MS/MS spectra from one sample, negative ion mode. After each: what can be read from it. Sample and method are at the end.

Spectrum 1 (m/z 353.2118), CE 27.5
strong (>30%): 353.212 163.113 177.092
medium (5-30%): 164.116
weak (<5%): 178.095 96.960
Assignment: Ion C23H29O3-, likely [M-H]- of C23H30O3; structure open. Class: Benzene and substituted derivatives.
Possible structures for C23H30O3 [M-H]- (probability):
Cc1cc(Cc2cc(C)cc(C(C)(C)C=O)c2O)c(O)c(C(C)(C)C)c1 (in silico): 10%
Cc1cc(C(C)(C)C)cc(Cc2cc(C(C)(C)C)cc(C=O)c2O)c1O: 9%
Cc1cc(Cc2cc(C=O)cc(C(C)(C)C)c2O)c(O)c(C(C)(C)C)c1 (in silico): 4%
bis(3-tert-butyl-2-hydroxy-5-methylphenyl)methanone, Cc1cc(C(=O)c2cc(C)cc(C(C)(C)C)c2O)c(O)c(C(C)(C)C)c1: 3%
something else: 74%
Assigned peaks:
m/z 163.113 C11H15O- loss of C12H14O2
m/z 177.092 C11H13O2- loss of C12H16O
m/z 353.212 C23H29O3- precursor

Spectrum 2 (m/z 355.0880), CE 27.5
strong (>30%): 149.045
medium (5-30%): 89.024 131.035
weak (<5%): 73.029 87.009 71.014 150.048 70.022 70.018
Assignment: Formula only (level 4): ion C12H19O12-; adduct uncertain.
Assigned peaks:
m/z 73.029 C3H5O2-
m/z 87.009 C3H3O3-
m/z 89.024 C3H5O3-
m/z 131.035 C5H7O4-
m/z 149.045 C5H9O5-

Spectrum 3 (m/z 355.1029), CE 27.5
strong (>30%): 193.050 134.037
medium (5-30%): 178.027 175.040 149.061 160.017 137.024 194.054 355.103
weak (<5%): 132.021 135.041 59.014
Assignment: [M-H]- of C16H20O9: Feruloyl Hexoside, COc1cc(C=CC(=O)OC2OC(CO)C(O)C(O)C2O)ccc1O, or an isomer much like it. Class: Cinnamic acids and derivatives.
Possible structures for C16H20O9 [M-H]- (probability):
Feruloyl Hexoside, COc1cc(C=CC(=O)OC2OC(CO)C(O)C(O)C2O)ccc1O: 41%
something else: 59%
Assigned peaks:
m/z 134.037 C8H6O2-•
m/z 137.024 C7H5O3-
m/z 149.061 C9H9O2-
m/z 175.040 C10H7O3- loss of C6H12O6
m/z 178.027 C9H6O4-•
m/z 193.050 C10H9O4- loss of C6H10O5
m/z 355.103 C16H19O9- precursor

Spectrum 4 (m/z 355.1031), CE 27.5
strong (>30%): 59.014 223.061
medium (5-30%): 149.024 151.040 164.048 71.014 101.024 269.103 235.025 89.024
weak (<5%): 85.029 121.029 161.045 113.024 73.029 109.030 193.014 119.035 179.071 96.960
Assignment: Ion C16H19O9-, likely [M-H]- of C16H20O9; structure open.
Assigned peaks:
m/z 59.014 C2H3O2-
m/z 71.014 C3H3O2-
m/z 85.029 C4H5O2-
m/z 89.024 C3H5O3-
m/z 101.024 C4H5O3-
m/z 113.024 C5H5O3-
m/z 121.029 C7H5O2-
m/z 149.024 C8H5O3-
m/z 151.040 C8H7O3-
m/z 161.045 C6H9O5- loss of C10H10O4
m/z 164.048 C9H8O3-•
m/z 223.061 C11H11O5- loss of C5H8O4
m/z 235.025 C11H7O6- loss of C5H12O3
m/z 269.103 C13H17O6- loss of C3H2O3

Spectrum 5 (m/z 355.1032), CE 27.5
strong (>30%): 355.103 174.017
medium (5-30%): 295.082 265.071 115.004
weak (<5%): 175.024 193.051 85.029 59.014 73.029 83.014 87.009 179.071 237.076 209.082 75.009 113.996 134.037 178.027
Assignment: Ion formula C16H19O9-; adduct and structure open.
Assigned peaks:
m/z 59.014 C2H3O2-
m/z 73.029 C3H5O2-
m/z 85.029 C4H5O2-
m/z 115.004 C4H3O4-
m/z 174.017 C6H6O6-•
m/z 175.024 C6H7O6- loss of C10H12O3
m/z 193.051 C10H9O4- loss of C6H10O5
m/z 265.071 C13H13O6- loss of C3H6O3
m/z 295.082 C14H15O7- loss of C2H4O2
m/z 355.103 C16H19O9- precursor

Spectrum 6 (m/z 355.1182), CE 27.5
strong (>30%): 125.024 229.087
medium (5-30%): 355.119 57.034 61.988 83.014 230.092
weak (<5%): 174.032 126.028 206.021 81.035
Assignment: Ion formula C20H19O6-; adduct and structure open.
Assigned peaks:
m/z 57.034 C3H5O-
m/z 83.014 C4H3O2-
m/z 125.024 C6H5O3-
m/z 229.087 C14H13O3- loss of C6H6O3
m/z 355.119 C20H19O6- precursor

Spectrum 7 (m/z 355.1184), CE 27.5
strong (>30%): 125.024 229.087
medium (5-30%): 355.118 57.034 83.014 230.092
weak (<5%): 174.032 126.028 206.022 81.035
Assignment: Ion formula C20H19O6-; adduct and structure open.
Assigned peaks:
m/z 57.034 C3H5O-
m/z 83.014 C4H3O2-
m/z 125.024 C6H5O3-
m/z 229.087 C14H13O3- loss of C6H6O3
m/z 355.118 C20H19O6- precursor

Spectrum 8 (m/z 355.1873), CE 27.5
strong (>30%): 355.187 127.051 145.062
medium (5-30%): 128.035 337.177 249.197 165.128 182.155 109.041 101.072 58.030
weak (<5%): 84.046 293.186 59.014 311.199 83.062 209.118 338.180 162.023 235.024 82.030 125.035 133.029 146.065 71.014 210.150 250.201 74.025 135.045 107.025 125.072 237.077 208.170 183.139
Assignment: Ion C17H27N2O6-, likely [M-H]- of C17H28N2O6; structure open. Class: Carboxylic acids and derivatives.
Assigned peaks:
m/z 58.030 C2H4NO-
m/z 59.014 C2H3O2-
m/z 83.062 C4H7N2-
m/z 84.046 C4H6NO-
m/z 101.072 C4H9N2O-
m/z 109.041 C5H5N2O-
m/z 127.051 C5H7N2O2-
m/z 128.035 C5H6NO3-
m/z 145.062 C5H9N2O3-
m/z 165.128 C11H17O- loss of C6H10N2O5
m/z 182.155 C11H20NO- loss of C6H7NO5
m/z 209.118 C12H17O3- loss of C5H10N2O3
m/z 249.197 C15H25N2O- loss of C2H2O5
m/z 311.199 C16H27N2O4- loss of CO2
m/z 337.177 C17H25N2O5- loss of H2O
m/z 355.187 C17H27N2O6- precursor

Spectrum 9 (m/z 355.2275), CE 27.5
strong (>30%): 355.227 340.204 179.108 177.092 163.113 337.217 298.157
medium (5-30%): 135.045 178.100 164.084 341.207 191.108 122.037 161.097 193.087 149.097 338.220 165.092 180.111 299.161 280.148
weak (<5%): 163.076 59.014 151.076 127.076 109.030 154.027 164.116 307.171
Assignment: Ion C23H31O3-, likely [M-H]- of C23H32O3; structure open.
Assigned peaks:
m/z 135.045 C8H7O2-
m/z 149.097 C10H13O-
m/z 161.097 C11H13O- loss of C12H18O2
m/z 163.113 C11H15O- loss of C12H16O2
m/z 164.084 C10H12O2-•
m/z 165.092 C10H13O2- loss of C13H18O
m/z 177.092 C11H13O2- loss of C12H18O
m/z 178.100 C11H14O2-•
m/z 179.108 C11H15O2- loss of C12H16O
m/z 191.108 C12H15O2- loss of C11H16O
m/z 193.087 C11H13O3- loss of C12H18
m/z 298.157 C19H22O3-•
m/z 337.217 C23H29O2- loss of H2O
m/z 340.204 C22H28O3-•
m/z 355.227 C23H31O3- precursor

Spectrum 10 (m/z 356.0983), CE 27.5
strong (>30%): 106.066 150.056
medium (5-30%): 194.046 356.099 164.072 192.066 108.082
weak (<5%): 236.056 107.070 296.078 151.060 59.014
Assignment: Ion C15H18NO9-, likely [M-H]- of C15H19NO9; structure open. Class: Pyridines and derivatives.
Assigned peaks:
m/z 106.066 C7H8N-
m/z 108.082 C7H10N-
m/z 150.056 C8H8NO2-
m/z 164.072 C9H10NO2- loss of C6H8O7
m/z 192.066 C10H10NO3- loss of C5H8O6
m/z 194.046 C9H8NO4- loss of C6H10O5
m/z 236.056 C11H10NO5- loss of C4H8O4
m/z 296.078 C13H14NO7- loss of C2H4O2
m/z 356.099 C15H18NO9- precursor

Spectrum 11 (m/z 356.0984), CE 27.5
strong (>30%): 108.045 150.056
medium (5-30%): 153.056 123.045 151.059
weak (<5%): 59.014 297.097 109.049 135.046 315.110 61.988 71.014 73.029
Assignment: Ion C15H18NO9-, likely [M-H]- of C15H19NO9; structure open.
Assigned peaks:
m/z 59.014 C2H3O2-
m/z 108.045 C6H6NO-
m/z 123.045 C7H7O2-
m/z 150.056 C8H8NO2-
m/z 153.056 C8H9O3-

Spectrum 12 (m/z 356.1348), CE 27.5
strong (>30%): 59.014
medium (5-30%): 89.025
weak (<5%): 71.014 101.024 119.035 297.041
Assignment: Best ion formula, uncertain: C16H22NO8-.
Assigned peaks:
m/z 59.014 C2H3O2-
m/z 71.014 C3H3O2-
m/z 89.025 C3H5O3-

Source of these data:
Source given for the study: Erythrina variegata
MS platform: Q Exactive
Dataset: Reference metabolome of Erythrina variegata, several tissues, redundant spectra removed
